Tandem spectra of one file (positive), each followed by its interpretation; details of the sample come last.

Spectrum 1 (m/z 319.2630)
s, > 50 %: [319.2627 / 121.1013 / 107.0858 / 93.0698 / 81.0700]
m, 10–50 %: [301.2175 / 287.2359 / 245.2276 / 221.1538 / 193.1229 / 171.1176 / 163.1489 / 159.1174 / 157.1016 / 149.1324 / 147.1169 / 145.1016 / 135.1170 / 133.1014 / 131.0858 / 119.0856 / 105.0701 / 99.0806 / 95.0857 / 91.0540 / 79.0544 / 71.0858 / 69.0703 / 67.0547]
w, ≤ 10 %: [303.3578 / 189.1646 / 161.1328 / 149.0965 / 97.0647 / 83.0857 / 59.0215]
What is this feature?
The ion is C21H35O2+. Estimated probability 1.00. Retention 7.3 min.
Peak formulas, by exact mass: 319.2627 C21H35O2+ (precursor); 221.1538 C14H21O2+; 193.1229 C12H17O2+; 189.1646 C14H21+; 171.1176 C13H15+; 163.1489 C12H19+; 161.1328 C12H17+; 159.1174 C12H15+; 157.1016 C12H13+; 149.1324 C11H17+; 149.0965 C10H13O+; 147.1169 C11H15+; 145.1016 C11H13+; 135.1170 C10H15+; 133.1014 C10H13+; 131.0858 C10H11+; 121.1013 C9H13+; 119.0856 C9H11+; 107.0858 C8H11+; 105.0701 C8H9+; 99.0806 C6H11O+; 97.0647 C6H9O+; 95.0857 C7H11+; 93.0698 C7H9+; 91.0540 C7H7+; 83.0857 C6H11+; 81.0700 C6H9+; 79.0544 C6H7+; 71.0858 C5H11+; 69.0703 C5H9+; 67.0547 C5H7+

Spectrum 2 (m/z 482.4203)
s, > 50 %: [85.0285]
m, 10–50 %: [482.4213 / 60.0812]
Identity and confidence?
The ion is C29H56NO4+. Class: Fatty Acyls. Estimated probability 1.00. Retention 8.2 min.
Peak formulas, by exact mass: 482.4213 C29H56NO4+ (precursor); 85.0285 C4H5O2+; 60.0812 C3H10N+

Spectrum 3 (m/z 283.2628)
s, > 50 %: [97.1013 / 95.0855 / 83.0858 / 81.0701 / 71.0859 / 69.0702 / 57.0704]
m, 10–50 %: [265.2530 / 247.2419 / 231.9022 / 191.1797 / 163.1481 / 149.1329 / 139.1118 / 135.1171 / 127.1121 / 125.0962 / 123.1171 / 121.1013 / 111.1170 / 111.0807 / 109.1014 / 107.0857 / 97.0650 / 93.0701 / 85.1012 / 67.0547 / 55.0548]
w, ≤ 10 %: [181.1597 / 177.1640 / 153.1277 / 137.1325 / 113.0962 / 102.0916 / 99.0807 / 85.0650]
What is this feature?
C18H35O2+; most likely C18H34O2 as [M+H]+. No structure assigned. Estimated probability 0.80. Retention 8.3 min.
Peak formulas, by exact mass: 265.2530 C18H33O+; 247.2419 C18H31+; 181.1597 C12H21O+; 153.1277 C10H17O+; 149.1329 C11H17+; 139.1118 C9H15O+; 137.1325 C10H17+; 135.1171 C10H15+; 127.1121 C8H15O+; 125.0962 C8H13O+; 123.1171 C9H15+; 121.1013 C9H13+; 113.0962 C7H13O+; 111.1170 C8H15+; 111.0807 C7H11O+; 109.1014 C8H13+; 107.0857 C8H11+; 99.0807 C6H11O+; 97.1013 C7H13+; 97.0650 C6H9O+; 95.0855 C7H11+; 93.0701 C7H9+; 85.1012 C6H13+; 85.0650 C5H9O+; 83.0858 C6H11+; 81.0701 C6H9+; 71.0859 C5H11+; 69.0702 C5H9+; 67.0547 C5H7+; 57.0704 C4H9+; 55.0548 C4H7+

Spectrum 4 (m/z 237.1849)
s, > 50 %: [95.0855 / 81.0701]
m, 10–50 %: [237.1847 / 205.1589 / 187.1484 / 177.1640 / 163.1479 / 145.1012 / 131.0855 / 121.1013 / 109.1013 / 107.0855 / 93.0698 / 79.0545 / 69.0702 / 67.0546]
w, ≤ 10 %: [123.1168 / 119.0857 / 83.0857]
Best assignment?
The ion is C15H25O2+. Estimated probability 1.00. Retention 7.3 min.
Peak formulas, by exact mass: 237.1847 C15H25O2+ (precursor); 205.1589 C14H21O+; 187.1484 C14H19+; 177.1640 C13H21+; 163.1479 C12H19+; 123.1168 C9H15+; 121.1013 C9H13+; 119.0857 C9H11+; 109.1013 C8H13+; 107.0855 C8H11+; 95.0855 C7H11+; 93.0698 C7H9+; 83.0857 C6H11+; 81.0701 C6H9+; 79.0545 C6H7+; 69.0702 C5H9+; 67.0546 C5H7+

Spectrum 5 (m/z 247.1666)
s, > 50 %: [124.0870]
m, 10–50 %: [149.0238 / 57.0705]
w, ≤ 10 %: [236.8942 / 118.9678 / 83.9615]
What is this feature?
The ion is C12H19N6+. Estimated probability 0.96. Retention 8.6 min.
Peak formulas, by exact mass: 124.0870 C6H10N3+; 57.0705 C4H9+

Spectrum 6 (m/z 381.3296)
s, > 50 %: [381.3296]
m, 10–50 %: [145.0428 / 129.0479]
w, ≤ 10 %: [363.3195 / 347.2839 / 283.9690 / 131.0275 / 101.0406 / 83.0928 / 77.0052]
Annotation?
No confident match or formula. Retention 7.8 min.

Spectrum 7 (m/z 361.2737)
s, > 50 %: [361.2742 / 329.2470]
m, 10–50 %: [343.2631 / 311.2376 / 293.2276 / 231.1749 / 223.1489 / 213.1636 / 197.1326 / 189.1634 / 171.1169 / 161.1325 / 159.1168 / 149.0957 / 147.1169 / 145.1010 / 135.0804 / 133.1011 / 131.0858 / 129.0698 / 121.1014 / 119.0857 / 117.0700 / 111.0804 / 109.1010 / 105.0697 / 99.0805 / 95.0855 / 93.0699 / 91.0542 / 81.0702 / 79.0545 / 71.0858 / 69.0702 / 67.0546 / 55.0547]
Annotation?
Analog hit: FA 20:4;O | [M+H-H2O]+ | delta +58.0419 | +C3H6O. 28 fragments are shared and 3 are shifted. That gives C23H37O3+. The scaffold is a hypothesis. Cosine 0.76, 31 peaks. Retention 7.2 min.
Peak formulas, by exact mass: 361.2742 C23H37O3+ (precursor); 343.2631 C23H35O2+; 231.1749 C16H23O+; 171.1169 C13H15+; 161.1325 C12H17+; 159.1168 C12H15+; 149.0957 C10H13O+; 147.1169 C11H15+; 145.1010 C11H13+; 133.1011 C10H13+; 131.0858 C10H11+; 129.0698 C10H9+; 121.1014 C9H13+; 119.0857 C9H11+; 117.0700 C9H9+; 109.1010 C8H13+; 105.0697 C8H9+; 95.0855 C7H11+; 93.0699 C7H9+; 91.0542 C7H7+; 81.0702 C6H9+; 79.0545 C6H7+; 71.0858 C5H11+; 69.0702 C5H9+; 67.0546 C5H7+; 55.0547 C4H7+

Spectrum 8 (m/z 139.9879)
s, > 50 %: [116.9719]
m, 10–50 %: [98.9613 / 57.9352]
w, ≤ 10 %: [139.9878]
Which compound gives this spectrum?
No confident match or formula. Retention 7.9 min.

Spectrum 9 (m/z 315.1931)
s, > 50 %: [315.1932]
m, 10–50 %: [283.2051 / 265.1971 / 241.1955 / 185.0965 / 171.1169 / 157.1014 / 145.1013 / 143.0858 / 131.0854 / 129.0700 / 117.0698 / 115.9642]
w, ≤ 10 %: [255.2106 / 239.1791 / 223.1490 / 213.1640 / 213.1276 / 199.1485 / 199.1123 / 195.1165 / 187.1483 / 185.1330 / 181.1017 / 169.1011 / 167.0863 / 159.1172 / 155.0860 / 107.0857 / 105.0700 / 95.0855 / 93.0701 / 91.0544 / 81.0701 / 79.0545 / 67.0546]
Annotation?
The ion is C18H28NaO3+. Class: Fatty Acyls. This ion alone may not settle the call. Estimated probability 0.96. Retention 6.9 min.
Peak formulas, by exact mass: 315.1932 C18H28NaO3+ (precursor); 241.1955 C18H25+; 239.1791 C18H23+; 223.1490 C17H19+; 213.1640 C16H21+; 213.1276 C15H17O+; 199.1485 C15H19+; 195.1165 C15H15+; 187.1483 C14H19+; 185.1330 C14H17+; 171.1169 C13H15+; 169.1011 C13H13+; 167.0863 C13H11+; 159.1172 C12H15+; 157.1014 C12H13+; 155.0860 C12H11+; 145.1013 C11H13+; 143.0858 C11H11+; 131.0854 C10H11+; 129.0700 C10H9+; 117.0698 C9H9+; 107.0857 C8H11+; 105.0700 C8H9+; 95.0855 C7H11+; 93.0701 C7H9+; 91.0544 C7H7+; 81.0701 C6H9+; 79.0545 C6H7+; 67.0546 C5H7+

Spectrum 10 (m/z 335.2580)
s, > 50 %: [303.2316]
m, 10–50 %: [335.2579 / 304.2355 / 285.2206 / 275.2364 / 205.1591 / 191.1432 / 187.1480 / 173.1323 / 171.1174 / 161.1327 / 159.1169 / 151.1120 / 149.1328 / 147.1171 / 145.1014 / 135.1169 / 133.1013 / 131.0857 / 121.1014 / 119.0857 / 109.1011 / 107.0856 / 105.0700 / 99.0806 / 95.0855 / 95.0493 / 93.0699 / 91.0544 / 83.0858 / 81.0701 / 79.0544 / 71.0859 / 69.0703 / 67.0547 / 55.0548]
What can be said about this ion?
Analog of FA 20:4;O; mass difference +14.0157, +CH2. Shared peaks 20, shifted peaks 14. Likely C21H34O3, observed as [M+H]+. The scaffold is a hypothesis. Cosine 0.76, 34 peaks. Retention 6.9 min.
Peak formulas, by exact mass: 335.2579 C21H35O3+ (precursor); 303.2316 C20H31O2+; 285.2206 C20H29O+; 205.1591 C14H21O+; 187.1480 C14H19+; 173.1323 C13H17+; 171.1174 C13H15+; 161.1327 C12H17+; 159.1169 C12H15+; 149.1328 C11H17+; 147.1171 C11H15+; 145.1014 C11H13+; 135.1169 C10H15+; 133.1013 C10H13+; 131.0857 C10H11+; 121.1014 C9H13+; 119.0857 C9H11+; 109.1011 C8H13+; 107.0856 C8H11+; 105.0700 C8H9+; 99.0806 C6H11O+; 95.0855 C7H11+; 93.0699 C7H9+; 91.0544 C7H7+; 83.0858 C6H11+; 81.0701 C6H9+; 79.0544 C6H7+; 71.0859 C5H11+; 69.0703 C5H9+; 67.0547 C5H7+; 55.0548 C4H7+

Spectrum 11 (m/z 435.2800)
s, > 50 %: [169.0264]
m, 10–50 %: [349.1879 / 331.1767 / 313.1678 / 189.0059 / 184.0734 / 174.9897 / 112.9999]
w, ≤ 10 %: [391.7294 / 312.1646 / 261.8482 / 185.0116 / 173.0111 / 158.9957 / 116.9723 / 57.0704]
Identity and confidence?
No annotation. Retention 8.2 min.

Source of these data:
Sample origin: Mus musculus
Mass spectrometer: Q Exactive
Preparation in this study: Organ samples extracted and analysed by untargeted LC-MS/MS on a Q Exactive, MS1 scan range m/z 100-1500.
Sex: female
Material: heart
Study: ABX 3D Mouse Plates 22-28
Tags: 3DMouse
